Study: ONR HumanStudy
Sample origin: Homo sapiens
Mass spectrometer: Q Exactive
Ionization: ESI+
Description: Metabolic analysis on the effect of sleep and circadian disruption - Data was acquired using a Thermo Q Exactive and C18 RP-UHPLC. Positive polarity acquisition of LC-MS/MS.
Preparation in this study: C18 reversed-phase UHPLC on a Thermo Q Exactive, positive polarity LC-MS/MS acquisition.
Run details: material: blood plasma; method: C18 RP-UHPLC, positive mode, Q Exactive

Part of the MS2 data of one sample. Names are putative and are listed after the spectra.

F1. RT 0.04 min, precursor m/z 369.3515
81.0700 35 C6H9+
95.0855 42 C7H11+
109.1012 50 C8H13+
133.1028 22
135.1171 49 C10H15+
147.1170 67 C11H15+
149.1340 20
161.1324 65 C12H17+
215.1826 22
369.3510 100 C27H45+ precursor
F2. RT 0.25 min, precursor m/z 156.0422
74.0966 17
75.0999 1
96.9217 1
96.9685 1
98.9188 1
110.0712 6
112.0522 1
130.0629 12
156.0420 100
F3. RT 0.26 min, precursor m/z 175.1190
60.0560 76
70.0653 100 C4H8N+
112.0868 8 C5H10N3+
116.0706 71 C5H10NO2+
130.0975 26 C5H12N3O+
132.0210 12
134.0189 15
158.0922 24 C6H12N3O2+
159.0762 9
175.1189 95 C6H15N4O2+ precursor
F4. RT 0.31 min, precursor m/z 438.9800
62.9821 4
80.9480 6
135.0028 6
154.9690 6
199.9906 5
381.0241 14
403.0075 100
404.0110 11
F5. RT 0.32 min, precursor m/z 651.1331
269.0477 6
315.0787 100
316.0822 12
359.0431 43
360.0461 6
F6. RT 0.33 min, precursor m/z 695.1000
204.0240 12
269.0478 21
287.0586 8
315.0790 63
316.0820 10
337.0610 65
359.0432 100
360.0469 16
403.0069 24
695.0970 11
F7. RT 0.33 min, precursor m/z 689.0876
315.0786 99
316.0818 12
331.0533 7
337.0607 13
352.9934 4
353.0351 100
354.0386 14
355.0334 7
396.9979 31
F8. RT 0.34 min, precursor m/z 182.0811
91.0540 7 C7H7+
119.0491 22 C8H7O+
123.0439 38 C7H7O2+
136.0756 100 C8H10NO+
137.0791 10
147.0439 20 C9H7O2+
165.0544 43 C9H9O3+
166.0583 5
182.0807 5 C9H12NO3+ precursor
F9. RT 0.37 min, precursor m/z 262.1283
60.0811 13 C3H10N+
72.0810 13 C4H10N+
82.9449 18
85.0284 100 C4H5O2+
86.0964 29 C5H12N+
130.0499 42 C5H8NO3+
132.1022 18 C6H14NO2+
145.0495 20 C6H9O4+
216.0322 13
216.1228 13 C10H18NO4+
F10. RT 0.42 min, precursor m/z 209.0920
74.0238 15 C2H4NO2+
94.0650 100 C6H8N+
99.0076 11 C4H3O3+
118.0650 11 C8H8N+
120.0444 21 C7H6NO+
136.0758 45 C8H10NO+
146.0600 64 C9H8NO+
150.0548 28 C8H8NO2+
174.0549 38 C10H8NO2+
192.0654 56 C10H10NO3+
F11. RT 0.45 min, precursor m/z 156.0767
95.0603 6 C5H7N2+
97.0075 7
106.9917 7
110.0712 100 C5H8N3+ histidine immonium
111.0744 6
125.0025 19
156.0765 20 C6H10N3O2+ precursor
F12. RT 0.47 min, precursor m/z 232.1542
56.0499 8 C3H6N+
60.0811 10 C3H10N+
85.0284 100 C4H5O2+
86.0317 4
102.0548 21 C4H8NO2+
140.1071 5 C8H14NO+
142.0862 6 C7H12NO2+
173.0807 21 C8H13O4+
186.1124 18 C9H16NO3+
232.1538 39 C11H22NO4+ precursor
F13. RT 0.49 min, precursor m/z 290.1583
60.0812 22 C3H10N+
85.0283 100 C4H5O2+
101.0596 22 C5H9O2+
129.0545 42 C6H9O3+
158.0596 23 C10H8NO+
160.0755 52 C10H10NO+
199.0871 20
231.0858 39 C10H15O6+
245.0913 63
290.1589 99 C13H24NO6+ precursor
F14. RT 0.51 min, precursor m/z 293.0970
86.0599 6 C4H8NO+
88.0392 6 C3H6NO2+
114.0549 7 C5H8NO2+
132.0655 60 C5H10NO3+
160.0602 100 C6H10NO4+
161.0637 8
293.0967 11 C10H17N2O8+ precursor
F15. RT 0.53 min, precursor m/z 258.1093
86.0973 6 C5H12N+
104.1069 100 C5H14NO+
105.1114 5
125.0015 9
184.0755 6
234.9516 14
F16. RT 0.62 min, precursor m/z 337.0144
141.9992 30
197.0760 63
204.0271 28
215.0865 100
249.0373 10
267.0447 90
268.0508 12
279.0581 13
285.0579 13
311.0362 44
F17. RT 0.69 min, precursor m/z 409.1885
146.0600 18 C9H8NO+
188.0706 100 C11H10NO2+
189.0740 13
205.0972 29 C11H13N2O2+
F18. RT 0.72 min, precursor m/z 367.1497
130.0651 20 C9H8N+
144.0807 29 C10H10N+
146.0600 37 C9H8NO+
156.0807 33 C11H10N+
188.0705 100 C11H10NO2+
229.0968 96 C13H13N2O2+
258.1117 21 C15H16NO3+
276.1221 20 C15H18NO4+
332.1107 32 C17H18NO6+
349.1389 32
F19. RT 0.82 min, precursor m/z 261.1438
84.0444 35 C4H6NO+
86.0964 100 C5H12N+
87.0997 7
130.0498 20 C5H8NO3+
132.1019 66 C6H14NO2+
198.1124 17 C10H16NO3+
244.1176 13 C11H18NO5+
F20. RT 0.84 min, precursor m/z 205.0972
118.0650 8 C8H8N+
132.0808 4 C9H10N+
144.0807 12 C10H10N+
146.0600 73 C9H8NO+
147.0634 8
159.0914 8 C10H11N2+
188.0705 100 C11H10NO2+
189.0739 16

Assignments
F1 (369.3515): Ion formula C27H45+; adduct and structure open. Class: Steroids and steroid derivatives.
F2 (156.0422): No annotation.
F3 (175.1190): [M+H]+ of C6H14N4O2. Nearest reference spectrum Arginine, N=C(N)NCCCC(N)C(=O)O; the fit is partial, so an isomer is as likely. (Organic acids and derivatives / Carboxylic acids and derivatives)
F4 (438.9800): Unknown.
F5 (651.1331): No confident match or formula.
F6 (695.1000): No confident match or formula.
F7 (689.0876): Not annotated.
F8 (182.0811): Neutral formula C9H11NO3 ([M+H]+); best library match Tyrosine, SMILES NC(Cc1ccc(O)cc1)C(=O)O.
F9 (262.1283): CAR 4:1;O2, C11H19NO6, [M+H]+; acylcarnitine by its class-specific fragments.
F10 (209.0920): C10H12N2O3, seen as [M+H]+. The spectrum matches Kynurenine, Nc1ccccc1C(=O)CC(N)C(=O)O (MSI level 2). Compound class: Organic oxygen compounds / Organooxygen compounds.
F11 (156.0767): [M+H]+ of C6H9N3O2: histidine, NC(Cc1c[nH]cn1)C(=O)O. Class: Carboxylic acids and derivatives.
Structure candidates for C6H9N3O2 [M+H]+, most likely first: histidine, NC(Cc1c[nH]cn1)C(=O)O: 0.93; other: 0.07
F12 (232.1542): Lipid: CAR 4:0 (C11H21NO4, [M+H]+).
F13 (290.1583): Level 3: CAR 6:1;O2 | C13H23NO6 | [M+H]+.
F14 (293.0970): Putatively EDTA (C10H16N2O8, [M+H]+): O=C(O)CN(CCN(CC(=O)O)CC(=O)O)CC(=O)O
F15 (258.1093): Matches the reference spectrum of Glycero-3-phosphocholine. Formula C8H21NO6P, ion [M]+, structure C[N+](C)(C)CCOP(=O)(O)OCC(O)CO.
F16 (337.0144): Unassigned.
F17 (409.1885): Ion formula C22H25N4O4+; adduct and structure open. Class: Indoles and derivatives.
Structure candidates for C11H12N2O2 [2M+H]+, most likely first: Tryptophan, NC(Cc1c[nH]c2ccccc12)C(=O)O: 0.30; other: 0.70
F18 (367.1497): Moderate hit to 1-beta-D-Glucopyranosyl-L-tryptophan, NC(Cc1cn(C2OC(CO)C(O)C(O)C2O)c2ccccc12)C(=O)O; C17H22N2O7 as [M+H]+. The formula is firmer than the structure.
F19 (261.1438): Neutral formula C11H20N2O5 ([M+H]+); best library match gamma-Glutamylleucine, SMILES CC(C)CC(NC(=O)CCC(N)C(=O)O)C(=O)O. Isomers are not excluded.
F20 (205.0972): [M+H]+ of Tryptophan (C11H12N2O2); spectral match. NC(Cc1c[nH]c2ccccc12)C(=O)O The isomer O=C(O)CNCc1c[nH]c2ccccc12 fits about as well.
